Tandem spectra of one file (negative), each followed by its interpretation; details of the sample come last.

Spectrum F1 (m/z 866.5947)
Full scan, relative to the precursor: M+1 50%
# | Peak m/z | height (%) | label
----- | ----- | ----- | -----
1 | 303.2335 | 100 | C20H31O2-
2 | 792.5573 | 71 | C45H79NO8P- loss of C3H6O2
3 | 281.2495 | 63 | C18H33O2-
4 | 78.9594 | 19 | O3P-
5 | 506.3236 | 10 | 
6 | 168.0440 | 5 | C4H11NO4P-
7 | 259.2443 | 5 | C19H31-
8 | 302.2795 | 4 | 
9 | 224.0692 | 4 | C7H15NO5P-
10 | 255.2331 | 4 | C16H31O2-
Result: Fragments are those of a phosphatidylcholine. Mass fits PC 18:1_20:4, C46H82NO8P, as [M+CH3COO]-. Retention 14.8 min. Collision energy 40.

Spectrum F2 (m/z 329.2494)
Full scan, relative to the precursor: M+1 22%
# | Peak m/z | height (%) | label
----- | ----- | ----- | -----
1 | 329.2493 | 100 | C22H33O2- (precursor)
2 | 285.2597 | 32 | C21H33- loss of CO2
3 | 59.0141 | 12 | C2H3O2-
4 | 231.2119 | 8 | C17H27- loss of C5H6O2
5 | 299.2378 | 1 | 
6 | 286.2627 | 1 | 
7 | 177.1651 | 1 | 
8 | 251.2016 | 1 | 
9 | 83.0508 | 1 | 
Result: C22H33O2-; most likely C22H34O2 as [M-H]-. No structure assigned. Confidence 0.98. Retention 14.8 min. Collision energy 40.

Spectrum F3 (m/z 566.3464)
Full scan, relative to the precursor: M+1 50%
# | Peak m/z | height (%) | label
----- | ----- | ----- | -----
1 | 281.2487 | 100 | C18H33O2-
2 | 506.3264 | 79 | C25H49NO7P- loss of C2H4O2
3 | 78.9592 | 19 | O3P-
4 | 201.1068 | 16 | 
5 | 395.8954 | 15 | 
6 | 422.6897 | 14 | 
7 | 115.0408 | 14 | C5H7O3-
8 | 129.9013 | 13 | 
9 | 68.8893 | 12 | 
Result: Fragments are those of a lysophosphatidylcholine. Mass fits LPC 18:1, C26H52NO7P, as [M+HCOO]-. Retention 14.9 min. Collision energy 40.

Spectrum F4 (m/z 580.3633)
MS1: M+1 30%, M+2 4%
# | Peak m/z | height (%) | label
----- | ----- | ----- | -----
1 | 281.2495 | 100 | C18H33O2-
2 | 506.3261 | 76 | C25H49NO7P- loss of C3H6O2
3 | 59.0141 | 17 | C2H3O2-
4 | 78.9593 | 15 | O3P-
5 | 224.0698 | 8 | C7H15NO5P-
6 | 168.0432 | 3 | 
Result: Composition C28H55NO9P-; not identified further. Confidence 1.00. Retention 15.0 min. Collision energy 40.

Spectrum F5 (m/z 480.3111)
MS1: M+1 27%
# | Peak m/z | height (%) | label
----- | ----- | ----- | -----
1 | 255.2335 | 100 | C16H31O2-
2 | 480.3106 | 25 | C23H47NO7P- (precursor)
3 | 78.9593 | 17 | O3P-
4 | 224.0699 | 8 | C7H15NO5P-
Result: Composition C23H47NO7P-; not identified further. Likely class: Glycerophospholipids. Confidence 1.00. Retention 14.8 min. Collision energy 40.

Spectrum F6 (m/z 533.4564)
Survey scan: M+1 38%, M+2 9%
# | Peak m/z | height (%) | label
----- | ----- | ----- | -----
1 | 255.2338 | 100 | C16H31O2-
2 | 533.4564 | 59 | C32H62NaO4- (precursor)
Result: Composition C32H62NaO4-; not identified further. This ion alone may not settle the call. Confidence 0.93. Retention 14.8 min. Collision energy 40.

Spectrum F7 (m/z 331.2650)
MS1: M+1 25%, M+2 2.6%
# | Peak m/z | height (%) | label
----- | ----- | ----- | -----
1 | 331.2648 | 100 | C22H35O2- (precursor)
2 | 287.2748 | 4 | C21H35- loss of CO2
3 | 59.0141 | 3 | C2H3O2-
4 | 313.2544 | 1 | C22H33O- loss of H2O
5 | 302.2885 | 1 | 
6 | 71.0141 | 1 | C3H3O2-
Result: Composition C22H35O2-; not identified further. Likely class: Fatty Acyls. Possibly formed in the source. Confidence 1.00. Retention 15.0 min. Collision energy 40.

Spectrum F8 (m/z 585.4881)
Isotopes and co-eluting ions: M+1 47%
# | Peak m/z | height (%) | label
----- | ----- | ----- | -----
1 | 281.2494 | 100 | C18H33O2-
2 | 585.4879 | 67 | C36H66NaO4- (precursor)
Result: Composition C36H66NaO4-; not identified further. This ion alone may not settle the call. Confidence 0.97. Retention 14.9 min. Collision energy 40.

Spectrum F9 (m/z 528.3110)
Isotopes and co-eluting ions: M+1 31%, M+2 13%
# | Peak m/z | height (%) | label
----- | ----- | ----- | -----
1 | 331.2650 | 100 | C22H35O2- loss of C5H12NO5P
2 | 528.3096 | 10 | C27H47NO7P- (precursor)
3 | 78.9595 | 8 | O3P-
4 | 302.2958 | 5 | 
5 | 214.0490 | 5 | C5H13NO6P-
6 | 287.2740 | 4 | 
7 | 399.0153 | 4 | 
8 | 146.1851 | 3 | 
9 | 380.3589 | 3 | 
10 | 81.0420 | 3 | 
Result: Level 3: LPE 22:4 | C27H48NO7P | [M-H]-. Retention 14.8 min. Collision energy 40.

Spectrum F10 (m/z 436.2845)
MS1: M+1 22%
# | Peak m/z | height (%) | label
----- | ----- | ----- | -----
1 | 78.9593 | 100 | O3P-
2 | 436.2849 | 87 | C21H43NO6P- (precursor)
3 | 152.9965 | 34 | C3H6O5P-
4 | 196.0387 | 20 | C5H11NO5P-
5 | 239.2388 | 20 | C16H31O- loss of C5H12NO5P
6 | 140.0124 | 19 | C2H7NO4P-
7 | 154.0002 | 6 | 
8 | 302.2918 | 6 | 
Result: Composition C21H43NO6P-; not identified further. Likely class: Glycerophospholipids. Confidence 1.00. Retention 14.9 min. Collision energy 40.

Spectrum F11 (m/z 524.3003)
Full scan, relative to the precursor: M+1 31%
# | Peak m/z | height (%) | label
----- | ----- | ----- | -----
1 | 152.9964 | 100 | C3H6O5P-
2 | 78.9593 | 59 | O3P-
3 | 437.2687 | 51 | C21H42O7P- loss of C3H5NO2
4 | 524.3010 | 8 | C24H47NO9P- (precursor)
5 | 96.9699 | 5 | 
Result: [M-H]- of LPS 18:0, C24H48NO9P; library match, given at the level the spectrum supports. Class: lysophosphatidylserine. Retention 15.0 min. Collision energy 40.

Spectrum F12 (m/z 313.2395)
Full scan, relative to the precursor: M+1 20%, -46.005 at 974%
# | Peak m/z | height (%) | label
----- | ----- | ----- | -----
1 | 75.0090 | 100 | C2H3O3-
2 | 255.2351 | 32 | 
3 | 302.2889 | 17 | 
4 | 313.2396 | 10 | C18H33O4- (precursor)
5 | 306.0223 | 6 | 
6 | 251.0690 | 5 | 
7 | 95.0910 | 5 | 
8 | 89.0964 | 5 | 
Result: Composition C18H33O4-; not identified further. Confidence 0.98. Retention 14.8 min. Collision energy 40.

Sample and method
Sample origin: Mus musculus
Mass spectrometer: Thermo Q Exactive HF hybrid Orbitrap
Study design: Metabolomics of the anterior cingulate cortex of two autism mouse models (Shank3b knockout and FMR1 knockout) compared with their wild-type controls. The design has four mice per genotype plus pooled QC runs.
Material: anterior cingulate cortex
Genotype: Shank3b knockout
Sample metadata: treatment: KO
Data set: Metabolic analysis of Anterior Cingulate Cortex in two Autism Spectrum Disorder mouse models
